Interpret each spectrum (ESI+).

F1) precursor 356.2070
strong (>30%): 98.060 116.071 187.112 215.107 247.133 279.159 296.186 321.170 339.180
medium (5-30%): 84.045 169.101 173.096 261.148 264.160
Composition C18H30NO6+; not identified further. tR 440 s.
Assigned peaks: 339.180 C18H27O6+ (loss of NH3); 321.170 C18H25O5+ (loss of H2O + NH3); 296.186 C16H26NO4+ (loss of C2H4O2); 279.159 C16H23O4+ (loss of C2H7NO2); 264.160 C15H22NO3+ (loss of C3H8O3); 261.148 C16H21O3+ (loss of C2H9NO3); 247.133 C15H19O3+; 187.112 C13H15O+; 173.096 C12H13O+; 169.101 C13H13+; 116.071 C5H10NO2+; 98.060 C5H8NO+; 84.045 C4H6NO+

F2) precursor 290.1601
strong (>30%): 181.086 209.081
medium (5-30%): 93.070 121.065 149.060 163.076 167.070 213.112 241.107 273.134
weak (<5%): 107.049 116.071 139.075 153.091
Ion C13H24NO6+, likely [M+NH4]+ of C13H20O6; structure open. tR 442 s.
Possible structures for C13H20O6 [M+NH4]+ (probability): 0.11 trimethyl hept-4-ene-1,1,7-tricarboxylate, COC(=O)CCC=CCCC(C(=O)OC)C(=O)OC; 0.03 C=C(C(=O)OC)C(CCCCC(=O)OC)C(=O)OC (in silico); 0.86 something else
Assigned peaks: 273.134 C13H21O6+ (loss of NH3); 241.107 C12H17O5+ (loss of CH7NO); 213.112 C11H17O4+ (loss of C2H7NO2); 209.081 C11H13O4+ (loss of C2H11NO2); 181.086 C10H13O3+; 163.076 C10H11O2+; 153.091 C9H13O2+; 149.060 C9H9O2+; 121.065 C8H9O+; 93.070 C7H9+

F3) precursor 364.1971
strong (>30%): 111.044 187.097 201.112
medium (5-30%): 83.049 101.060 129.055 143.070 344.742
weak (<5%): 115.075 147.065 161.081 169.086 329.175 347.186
Ion C16H30NO8+, likely [M+NH4]+ of C16H26O8; structure open. Likely class: Carboxylic acids and derivatives. tR 443 s.
Assigned peaks: 201.112 C10H17O4+; 187.097 C9H15O4+; 143.070 C7H11O3+; 129.055 C6H9O3+; 115.075 C6H11O2+; 111.044 C6H7O2+; 101.060 C5H9O2+; 83.049 C5H7O+

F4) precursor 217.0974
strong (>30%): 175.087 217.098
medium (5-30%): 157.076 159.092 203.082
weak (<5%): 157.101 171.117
Ion C12H13N2O2+, likely [M+H]+ of C12H12N2O2; structure open. Likely class: Diazanaphthalenes. tR 444 s.
Assigned peaks: 217.098 C12H13N2O2+ precursor; 203.082 C11H11N2O2+ (loss of CH2); 175.087 C10H11N2O+ (loss of C2H2O); 159.092 C10H11N2+ (loss of C2H2O2); 157.076 C10H9N2+ (loss of C2H4O2)

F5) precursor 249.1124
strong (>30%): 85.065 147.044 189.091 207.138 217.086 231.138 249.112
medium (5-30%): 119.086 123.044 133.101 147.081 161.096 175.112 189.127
Composition C14H17O4+; not identified further. tR 445 s.
Assigned peaks: 249.112 C14H17O4+ precursor; 217.086 C13H13O3+ (loss of CH4O); 189.091 C12H13O2+ (loss of C2H4O2); 175.112 C12H15O+ (loss of C2H2O3); 161.096 C11H13O+ (loss of C3H4O3); 147.081 C10H11O+; 147.044 C9H7O2+; 133.101 C10H13+; 123.044 C7H7O2+; 119.086 C9H11+; 85.065 C5H9O+

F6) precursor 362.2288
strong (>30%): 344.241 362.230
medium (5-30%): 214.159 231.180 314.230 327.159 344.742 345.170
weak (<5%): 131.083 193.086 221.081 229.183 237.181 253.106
Unknown. tR 448 s.

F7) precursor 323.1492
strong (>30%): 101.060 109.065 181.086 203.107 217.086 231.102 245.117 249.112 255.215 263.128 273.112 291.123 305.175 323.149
Composition C17H23O6+; not identified further. tR 449 s.
Assigned peaks: 323.149 C17H23O6+ precursor; 291.123 C16H19O5+ (loss of CH4O); 273.112 C16H17O4+ (loss of CH6O2); 263.128 C15H19O4+ (loss of C2H4O2); 249.112 C14H17O4+ (loss of C3H6O2); 245.117 C15H17O3+ (loss of C2H6O3); 231.102 C14H15O3+ (loss of C3H8O3); 217.086 C13H13O3+; 203.107 C13H15O2+; 181.086 C10H13O3+; 109.065 C7H9O+; 101.060 C5H9O2+

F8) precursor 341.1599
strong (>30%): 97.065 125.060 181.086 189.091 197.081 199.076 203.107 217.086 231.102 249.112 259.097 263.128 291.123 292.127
Ion C17H25O7+, likely [M+H]+ of C17H24O7; structure open. tR 450 s.
Assigned peaks: 291.123 C16H19O5+ (loss of CH6O2); 263.128 C15H19O4+ (loss of C2H6O3); 259.097 C15H15O4+ (loss of C2H10O3); 249.112 C14H17O4+ (loss of C3H8O3); 231.102 C14H15O3+; 203.107 C13H15O2+; 197.081 C10H13O4+; 189.091 C12H13O2+; 181.086 C10H13O3+; 125.060 C7H9O2+; 97.065 C6H9O+

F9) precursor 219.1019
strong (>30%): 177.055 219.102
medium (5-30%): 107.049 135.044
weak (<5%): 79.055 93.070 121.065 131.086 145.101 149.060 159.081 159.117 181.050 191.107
Composition C13H15O3+; not identified further. tR 451 s.
Assigned peaks: 219.102 C13H15O3+ precursor; 177.055 C10H9O3+ (loss of C3H6); 159.081 C11H11O+ (loss of C2H4O2); 149.060 C9H9O2+ (loss of C4H6O); 145.101 C11H13+ (loss of C2H2O3); 135.044 C8H7O2+ (loss of C5H8O); 131.086 C10H11+ (loss of C3H4O3); 121.065 C8H9O+ (loss of C5H6O2); 107.049 C7H7O+; 79.055 C6H7+

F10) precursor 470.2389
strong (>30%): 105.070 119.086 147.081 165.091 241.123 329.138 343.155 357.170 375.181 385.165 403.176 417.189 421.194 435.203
Ion C23H36NO9+, likely [M+NH4]+ of C23H32O9; structure open. tR 454 s.
Assigned peaks: 435.203 C23H31O8+ (loss of H2O + NH3); 403.176 C22H27O7+ (loss of CH9NO2); 385.165 C22H25O6+ (loss of CH11NO3); 375.181 C21H27O6+ (loss of C2H9NO3); 357.170 C21H25O5+; 343.155 C20H23O5+; 241.123 C16H17O2+; 165.091 C10H13O2+; 147.081 C10H11O+; 119.086 C9H11+; 105.070 C8H9+

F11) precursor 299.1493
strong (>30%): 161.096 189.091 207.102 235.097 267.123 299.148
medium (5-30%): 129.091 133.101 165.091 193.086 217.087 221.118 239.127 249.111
Ion C15H23O6+, likely [M+H]+ of C15H22O6; structure open. tR 454 s.
Assigned peaks: 299.148 C15H23O6+ precursor; 267.123 C14H19O5+ (loss of CH4O); 235.097 C13H15O4+ (loss of C2H8O2); 221.118 C13H17O3+ (loss of C2H6O3); 217.087 C13H13O3+ (loss of C2H10O3); 207.102 C12H15O3+ (loss of C3H8O3); 193.086 C11H13O3+; 189.091 C12H13O2+; 165.091 C10H13O2+; 161.096 C11H13O+; 133.101 C10H13+; 129.091 C7H13O2+

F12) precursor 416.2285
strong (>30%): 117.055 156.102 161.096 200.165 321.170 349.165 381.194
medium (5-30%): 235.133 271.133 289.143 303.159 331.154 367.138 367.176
Composition C20H34NO8+; not identified further. tR 460 s.
Assigned peaks: 367.176 C19H27O7+ (loss of CH7NO); 349.165 C19H25O6+ (loss of CH9NO2); 331.154 C19H23O5+ (loss of CH11NO3); 321.170 C18H25O5+ (loss of C2H9NO3); 303.159 C18H23O4+; 289.143 C17H21O4+; 271.133 C17H19O3+; 235.133 C14H19O3+; 200.165 C11H22NO2+; 161.096 C11H13O+; 156.102 C8H14NO2+; 117.055 C5H9O3+

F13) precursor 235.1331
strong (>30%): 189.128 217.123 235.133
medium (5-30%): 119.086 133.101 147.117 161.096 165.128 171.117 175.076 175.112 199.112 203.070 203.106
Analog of parthenolide (C=C1C(=O)OC2C1CCC(C)=CCCC1(C)OC21); mass difference -14.0157, -CH2. Likely C14H18O3, observed as [M+H]+. The link is tentative. May be an in-source fragment of F12. tR 462 s.
Assigned peaks: 235.133 C14H19O3+ precursor; 217.123 C14H17O2+ (loss of H2O); 203.106 C13H15O2+ (loss of CH4O); 199.112 C14H15O+ (loss of 2 H2O); 189.128 C13H17O+ (loss of CH2O2); 175.112 C12H15O+ (loss of C2H4O2); 175.076 C11H11O2+ (loss of C3H8O); 171.117 C13H15+ (loss of CH2O2 + H2O); 161.096 C11H13O+ (loss of C3H6O2); 147.117 C11H15+ (loss of C3H4O3); 133.101 C10H13+; 119.086 C9H11+

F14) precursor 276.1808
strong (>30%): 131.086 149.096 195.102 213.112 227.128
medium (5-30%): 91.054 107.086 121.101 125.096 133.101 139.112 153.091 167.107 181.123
Ion C13H26NO5+, likely [M+NH4]+ of C13H22O5; structure open. tR 465 s.
Possible structures for C13H22O5 [M+NH4]+ (probability): 0.43 dimethyl 4-oxoundecanedioate, COC(=O)CCCCCCC(=O)CCC(=O)OC; 0.09 dimethyl 6-oxoundecanedioate, COC(=O)CCCCC(=O)CCCCC(=O)OC; 0.06 dimethyl 5-oxoundecanedioate, COC(=O)CCCCCC(=O)CCCC(=O)OC; 0.06 dimethyl 2-(4-oxobutyl)heptanedioate, COC(=O)CCCCC(CCCC=O)C(=O)OC; 0.36 something else
Assigned peaks: 227.128 C12H19O4+ (loss of CH7NO); 213.112 C11H17O4+ (loss of C2H9NO); 195.102 C11H15O3+ (loss of C2H11NO2); 181.123 C11H17O2+ (loss of C2H9NO3); 167.107 C10H15O2+; 149.096 C10H13O+; 139.112 C9H15O+; 133.101 C10H13+; 131.086 C10H11+; 125.096 C8H13O+; 121.101 C9H13+; 107.086 C8H11+; 91.054 C7H7+

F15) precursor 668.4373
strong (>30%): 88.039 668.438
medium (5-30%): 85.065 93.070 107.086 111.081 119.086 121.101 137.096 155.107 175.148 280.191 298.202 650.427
Composition C36H62NO10+; not identified further. tR 466 s.
Assigned peaks: 668.438 C36H62NO10+ precursor; 650.427 C36H60NO9+ (loss of H2O); 298.202 C16H28NO4+; 280.191 C16H26NO3+; 175.148 C13H19+; 155.107 C9H15O2+; 137.096 C9H13O+; 121.101 C9H13+; 119.086 C9H11+; 111.081 C7H11O+; 107.086 C8H11+; 93.070 C7H9+; 88.039 C3H6NO2+; 85.065 C5H9O+

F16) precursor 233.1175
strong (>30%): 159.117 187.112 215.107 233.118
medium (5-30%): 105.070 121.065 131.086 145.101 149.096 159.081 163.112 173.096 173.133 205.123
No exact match. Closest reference: Psilostachyin B, C=C1C(=O)OC2C1CCC(C)=C1CCC(=O)OC12C ([M+H-H2O]+ 245.1172), shifted by -12.0000 (-C). Ion formula C14H17O3+. Treat the relationship as a lead only. tR 467 s.
Assigned peaks: 233.118 C14H17O3+ precursor; 215.107 C14H15O2+ (loss of H2O); 205.123 C13H17O2+ (loss of CO); 187.112 C13H15O+ (loss of CH2O2); 173.096 C12H13O+ (loss of C2H4O2); 163.112 C11H15O+ (loss of C3H2O2); 159.117 C12H15+ (loss of C2H2O3); 159.081 C11H11O+ (loss of C3H6O2); 149.096 C10H13O+ (loss of C4H4O2); 145.101 C11H13+ (loss of C3H4O3); 131.086 C10H11+; 121.065 C8H9O+; 105.070 C8H9+

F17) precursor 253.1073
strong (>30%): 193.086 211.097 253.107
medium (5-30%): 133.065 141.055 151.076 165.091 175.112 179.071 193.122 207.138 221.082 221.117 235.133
Composition C13H17O5+; not identified further. tR 467 s.
Assigned peaks: 253.107 C13H17O5+ precursor; 211.097 C11H15O4+ (loss of C2H2O); 193.086 C11H13O3+ (loss of C2H4O2); 179.071 C10H11O3+ (loss of C3H6O2); 175.112 C12H15O+ (loss of CH2O4); 165.091 C10H13O2+ (loss of C3H4O3); 151.076 C9H11O2+; 141.055 C7H9O3+; 133.065 C9H9O+

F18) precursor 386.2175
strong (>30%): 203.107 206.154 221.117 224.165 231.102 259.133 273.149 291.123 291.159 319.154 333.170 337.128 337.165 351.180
Composition C19H32NO7+; not identified further. tR 469 s.
Assigned peaks: 351.180 C19H27O6+ (loss of H2O + NH3); 337.165 C18H25O6+ (loss of CH7NO); 333.170 C19H25O5+ (loss of 2 H2O + NH3); 319.154 C18H23O5+ (loss of CH9NO2); 291.159 C17H23O4+ (loss of C2H9NO3); 291.123 C16H19O5+ (loss of C3H13NO2); 273.149 C17H21O3+; 259.133 C16H19O3+; 224.165 C13H22NO2+; 221.117 C13H17O3+; 206.154 C13H20NO+; 203.107 C13H15O2+

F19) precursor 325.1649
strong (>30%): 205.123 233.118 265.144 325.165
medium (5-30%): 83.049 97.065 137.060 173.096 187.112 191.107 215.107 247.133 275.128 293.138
Ion C17H25O6+, likely [M+H]+ of C17H24O6; structure open. tR 470 s.
Assigned peaks: 325.165 C17H25O6+ precursor; 293.138 C16H21O5+ (loss of CH4O); 275.128 C16H19O4+ (loss of CH6O2); 265.144 C15H21O4+ (loss of C2H4O2); 247.133 C15H19O3+ (loss of C2H6O3); 233.118 C14H17O3+ (loss of C3H8O3); 215.107 C14H15O2+; 205.123 C13H17O2+; 191.107 C12H15O2+; 187.112 C13H15O+; 173.096 C12H13O+; 137.060 C8H9O2+; 97.065 C6H9O+; 83.049 C5H7O+

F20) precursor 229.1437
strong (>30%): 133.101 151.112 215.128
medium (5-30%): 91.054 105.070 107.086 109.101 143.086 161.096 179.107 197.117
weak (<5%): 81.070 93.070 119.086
Composition C12H21O4+; not identified further. tR 471 s.
Assigned peaks: 215.128 C11H19O4+ (loss of CH2); 197.117 C11H17O3+ (loss of CH4O); 179.107 C11H15O2+ (loss of CH6O2); 161.096 C11H13O+ (loss of CH8O3); 151.112 C10H15O+ (loss of C2H6O3); 143.086 C11H11+ (loss of CH10O4); 133.101 C10H13+ (loss of C2H8O4); 119.086 C9H11+; 109.101 C8H13+; 107.086 C8H11+; 105.070 C8H9+; 93.070 C7H9+; 91.054 C7H7+; 81.070 C6H9+

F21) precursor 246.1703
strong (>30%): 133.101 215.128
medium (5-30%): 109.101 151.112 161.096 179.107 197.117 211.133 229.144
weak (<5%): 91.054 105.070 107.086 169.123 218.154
Composition C12H24NO4+; not identified further. tR 472 s.
Assigned peaks: 229.144 C12H21O4+ (loss of NH3); 215.128 C11H19O4+ (loss of CH5N); 211.133 C12H19O3+ (loss of H2O + NH3); 197.117 C11H17O3+ (loss of CH7NO); 179.107 C11H15O2+ (loss of CH9NO2); 161.096 C11H13O+ (loss of CH11NO3); 151.112 C10H15O+ (loss of C2H9NO3); 133.101 C10H13+; 109.101 C8H13+; 91.054 C7H7+

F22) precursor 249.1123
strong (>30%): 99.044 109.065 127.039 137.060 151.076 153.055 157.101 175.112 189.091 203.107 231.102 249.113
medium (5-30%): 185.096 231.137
Composition C14H17O4+; not identified further. tR 473 s.
Assigned peaks: 249.113 C14H17O4+ precursor; 231.102 C14H15O3+ (loss of H2O); 203.107 C13H15O2+ (loss of CH2O2); 189.091 C12H13O2+ (loss of C2H4O2); 185.096 C13H13O+ (loss of CH2O2 + H2O); 175.112 C12H15O+ (loss of C2H2O3); 157.101 C12H13+ (loss of C2H4O4); 153.055 C8H9O3+ (loss of C6H8O); 151.076 C9H11O2+ (loss of C5H6O2); 137.060 C8H9O2+; 127.039 C6H7O3+; 109.065 C7H9O+; 99.044 C5H7O2+

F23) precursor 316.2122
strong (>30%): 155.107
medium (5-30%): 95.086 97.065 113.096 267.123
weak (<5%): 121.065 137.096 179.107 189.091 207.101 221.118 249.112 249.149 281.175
Ion C16H30NO5+, likely [M+NH4]+ of C16H26O5; structure open. tR 474 s.
Assigned peaks: 155.107 C9H15O2+; 113.096 C7H13O+; 97.065 C6H9O+; 95.086 C7H11+

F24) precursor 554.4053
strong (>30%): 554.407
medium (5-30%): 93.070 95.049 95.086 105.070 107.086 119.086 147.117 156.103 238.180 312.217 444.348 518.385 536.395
Ion formula probably C31H56NO7+. tR 474 s.
Assigned peaks: 554.407 C31H56NO7+ precursor; 536.395 C31H54NO6+ (loss of H2O); 518.385 C31H52NO5+ (loss of 2 H2O); 444.348 C28H46NO3+; 312.217 C17H30NO4+; 238.180 C14H24NO2+; 156.103 C8H14NO2+; 147.117 C11H15+; 119.086 C9H11+; 107.086 C8H11+; 105.070 C8H9+; 95.086 C7H11+; 95.049 C6H7O+; 93.070 C7H9+

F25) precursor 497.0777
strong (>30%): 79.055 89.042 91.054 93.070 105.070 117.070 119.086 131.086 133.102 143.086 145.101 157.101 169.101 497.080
Level 4: C17H21O17+. tR 477 s.
Assigned peaks: 497.080 C17H21O17+ precursor; 157.101 C12H13+; 145.101 C11H13+; 143.086 C11H11+; 133.102 C10H13+; 131.086 C10H11+; 119.086 C9H11+; 117.070 C9H9+; 105.070 C8H9+; 93.070 C7H9+; 91.054 C7H7+; 79.055 C6H7+

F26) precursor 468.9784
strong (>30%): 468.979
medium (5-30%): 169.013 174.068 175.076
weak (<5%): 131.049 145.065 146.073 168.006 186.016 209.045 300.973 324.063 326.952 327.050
Unassigned. tR 480 s.

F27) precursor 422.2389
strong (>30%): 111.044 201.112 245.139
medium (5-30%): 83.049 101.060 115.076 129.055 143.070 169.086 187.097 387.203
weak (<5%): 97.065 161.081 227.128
Ion C19H36NO9+, likely [M+NH4]+ of C19H32O9; structure open. tR 480 s.
Assigned peaks: 387.203 C19H31O8+ (loss of H2O + NH3); 245.139 C12H21O5+; 201.112 C10H17O4+; 187.097 C9H15O4+; 169.086 C9H13O3+; 143.070 C7H11O3+; 129.055 C6H9O3+; 115.076 C6H11O2+; 111.044 C6H7O2+; 101.060 C5H9O2+; 83.049 C5H7O+

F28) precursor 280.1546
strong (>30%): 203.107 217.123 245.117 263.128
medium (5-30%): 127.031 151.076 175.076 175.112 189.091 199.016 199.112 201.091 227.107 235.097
Ion C15H22NO4+, likely [M+NH4]+ of C15H18O4; structure open. tR 481 s.
Assigned peaks: 263.128 C15H19O4+ (loss of NH3); 245.117 C15H17O3+ (loss of H2O + NH3); 235.097 C13H15O4+ (loss of C2H7N); 227.107 C15H15O2+ (loss of 2 H2O + NH3); 217.123 C14H17O2+ (loss of CH5NO2); 203.107 C13H15O2+ (loss of C2H7NO2); 201.091 C13H13O2+ (loss of C2H9NO2); 199.112 C14H15O+ (loss of CH7NO3); 189.091 C12H13O2+ (loss of C3H9NO2); 175.112 C12H15O+; 175.076 C11H11O2+; 151.076 C9H11O2+

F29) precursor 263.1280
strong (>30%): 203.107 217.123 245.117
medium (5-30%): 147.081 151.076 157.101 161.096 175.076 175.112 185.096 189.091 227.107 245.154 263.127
Composition C15H19O4+; not identified further. tR 482 s.
Assigned peaks: 263.127 C15H19O4+ precursor; 245.117 C15H17O3+ (loss of H2O); 227.107 C15H15O2+ (loss of 2 H2O); 217.123 C14H17O2+ (loss of CH2O2); 203.107 C13H15O2+ (loss of C2H4O2); 189.091 C12H13O2+ (loss of C3H6O2); 185.096 C13H13O+ (loss of C2H6O3); 175.112 C12H15O+ (loss of C3H4O3); 175.076 C11H11O2+ (loss of C4H8O2); 161.096 C11H13O+; 157.101 C12H13+; 151.076 C9H11O2+; 147.081 C10H11O+

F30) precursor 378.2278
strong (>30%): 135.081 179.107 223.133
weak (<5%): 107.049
Composition C21H32NO5+; not identified further. Likely class: Benzene and substituted derivatives. tR 482 s.
Assigned peaks: 223.133 C13H19O3+; 179.107 C11H15O2+; 135.081 C9H11O+; 107.049 C7H7O+

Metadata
Source given for the study: Ocean Environmental Samples
Mass spectrometer: Q Exactive
Run details: method: Q Exactive LC-MS
Data set: 220420 PlumesBlooms EnvMetabOrbi
Keywords: Ocean
MassIVE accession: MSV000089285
